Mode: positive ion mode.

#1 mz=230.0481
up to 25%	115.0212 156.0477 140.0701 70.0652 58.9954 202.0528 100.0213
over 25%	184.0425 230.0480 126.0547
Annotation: Ion C9H12NO4S+, likely [M+H]+ of C9H11NO4S; structure open. RT 0.6 min.
Possible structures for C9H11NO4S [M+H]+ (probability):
CC1=C(C)C(=O)N(C(CS)C(=O)O)C1=O (in silico), p=7%
CC1=C(O)C(=O)C2(C)SCC(C(=O)O)N12, p=5%
not listed, p=88%
Peak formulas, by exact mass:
58.9954 = C2H3S+
70.0652 = C4H8N+
100.0213 = C4H6NS+
115.0212 = C5H7OS+
126.0547 = C6H8NO2+
140.0701 = C7H10NO2+
156.0477 = C7H10NOS+
184.0425 = C8H10NO2S+
202.0528 = C8H12NO3S+
230.0480 = C9H12NO4S+ (precursor)

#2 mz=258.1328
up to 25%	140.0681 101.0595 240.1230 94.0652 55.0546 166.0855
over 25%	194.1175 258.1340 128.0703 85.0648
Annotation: Ion C12H20NO5+, likely [M+H]+ of C12H19NO5; structure open. RT 0.6 min.
Possible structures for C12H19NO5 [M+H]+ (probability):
1-(oxolan-2-ylmethyl)piperidine-3,4-dicarboxylic acid, O=C(O)C1CCN(CC2CCCO2)CC1C(=O)O, p=13%
1-(2-hydroxycyclopentyl)piperidine-3,4-dicarboxylic acid, O=C(O)C1CCN(C2CCCC2O)CC1C(=O)O, p=4%
not listed, p=83%
Peak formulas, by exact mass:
55.0546 = C4H7+
85.0648 = C5H9O+
94.0652 = C6H8N+
101.0595 = C5H9O2+
128.0703 = C6H10NO2+
166.0855 = C9H12NO2+
194.1175 = C11H16NO2+
240.1230 = C12H18NO4+
258.1340 = C12H20NO5+ (precursor)

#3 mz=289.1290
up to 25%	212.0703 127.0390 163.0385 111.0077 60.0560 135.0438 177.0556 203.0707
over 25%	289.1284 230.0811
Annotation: Best ion formula, uncertain: C14H17N4O3+. RT 0.6 min.
Peak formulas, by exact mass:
111.0077 = C5H3O3+
127.0390 = C6H7O3+
135.0438 = C8H7O2+
163.0385 = C9H7O3+
203.0707 = C12H11O3+
212.0703 = C13H10NO2+
230.0811 = C13H12NO3+
289.1284 = C14H17N4O3+ (precursor)

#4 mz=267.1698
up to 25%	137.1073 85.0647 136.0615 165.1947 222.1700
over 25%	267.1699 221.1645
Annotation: Ion C14H23N2O3+, likely [M+H]+ of C14H22N2O3; structure open. RT 0.6 min.
Peak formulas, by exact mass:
85.0647 = C5H9O+
137.1073 = C8H13N2+
221.1645 = C13H21N2O+
267.1699 = C14H23N2O3+ (precursor)

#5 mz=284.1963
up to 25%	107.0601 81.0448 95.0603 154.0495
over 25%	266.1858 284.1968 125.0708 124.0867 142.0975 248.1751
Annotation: Ion C14H26N3O3+, likely [M+H]+ of C14H25N3O3; structure open. RT 0.7 min.
Possible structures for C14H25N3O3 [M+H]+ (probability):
CCCCCC(O)CC(=O)NC(CO)Cc1cnc[nH]1 (in silico), p=7%
CCC(O)CCCCC(=O)NC(CO)Cc1cnc[nH]1 (in silico), p=3%
O=C(CCCCCCCO)NC(CO)Cc1cnc[nH]1 (in silico), p=3%
not listed, p=87%
Peak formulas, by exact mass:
81.0448 = C4H5N2+
95.0603 = C5H7N2+
107.0601 = C6H7N2+
124.0867 = C6H10N3+
125.0708 = C6H9N2O+
142.0975 = C6H12N3O+
154.0495 = C7H8NO3+
248.1751 = C14H22N3O+
266.1858 = C14H24N3O2+
284.1968 = C14H26N3O3+ (precursor)

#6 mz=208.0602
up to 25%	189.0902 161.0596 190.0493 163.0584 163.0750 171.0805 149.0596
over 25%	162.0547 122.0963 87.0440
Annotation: Ion C10H10NO4+, likely [M+H]+ of C10H9NO4; structure open. RT 0.7 min.
Possible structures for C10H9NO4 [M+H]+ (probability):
2-(5,6-dihydroxy-1H-indol-3-yl)acetic acid, O=C(O)Cc1c[nH]c2cc(O)c(O)cc12, p=4%
JS-1, O=C(O)C1Cc2cc(O)c(O)cc2C=N1, p=3%
6,7-dihydro-5H-[1,3]dioxolo[4,5-f]indole-6-carboxylic acid, O=C(O)C1Cc2cc3c(cc2N1)OCO3, p=3%
not listed, p=90%
Peak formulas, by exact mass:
87.0440 = C4H7O2+
162.0547 = C9H8NO2+
190.0493 = C10H8NO3+

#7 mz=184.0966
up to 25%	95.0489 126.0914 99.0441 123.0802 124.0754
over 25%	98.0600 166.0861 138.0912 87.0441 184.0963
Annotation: Ion formula C9H14NO3+; adduct and structure open. RT 0.7 min.
Possible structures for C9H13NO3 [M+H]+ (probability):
4-(pent-4-ynoylamino)butanoic acid, C#CCCC(=O)NCCCC(=O)O, p=11%
not listed, p=89%
Peak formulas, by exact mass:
87.0441 = C4H7O2+
95.0489 = C6H7O+
98.0600 = C5H8NO+
99.0441 = C5H7O2+
123.0802 = C8H11O+
126.0914 = C7H12NO+
138.0912 = C8H12NO+
166.0861 = C9H12NO2+
184.0963 = C9H14NO3+ (precursor)

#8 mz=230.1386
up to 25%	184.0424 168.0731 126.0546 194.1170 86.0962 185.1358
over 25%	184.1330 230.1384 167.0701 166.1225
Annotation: Ion C11H20NO4+, likely [M+H]+ of C11H19NO4; structure open. Class: Carboxylic acids and derivatives. RT 0.7 min.
Possible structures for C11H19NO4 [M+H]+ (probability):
1-(5-carboxypentyl)pyrrolidine-2-carboxylic acid, O=C(O)CCCCCN1CCCC1C(=O)O, p=24%
CC(C)CC(C(=O)O)N1CCCC1C(=O)O, p=13%
O=C(O)CCCC(NC1CCCC1)C(=O)O, p=5%
C=CCCCNC(CCCC(=O)O)C(=O)O (in silico), p=3%
not listed, p=55%
Peak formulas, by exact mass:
86.0962 = C5H12N+
126.0546 = C6H8NO2+
166.1225 = C10H16NO+
167.0701 = C9H11O3+
184.1330 = C10H18NO2+
194.1170 = C11H16NO2+
230.1384 = C11H20NO4+ (precursor)

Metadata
Species: Homo sapiens
Mass spectrometer: Q Exactive
This injection: method: C18 reverse phase, positive mode, Q Exactive; material: stool; time: visit 2; treatment: sleep restriction/sleep loss; extract: ethanol-water (9:1)
Data set: ONR Primary - Stool
Repository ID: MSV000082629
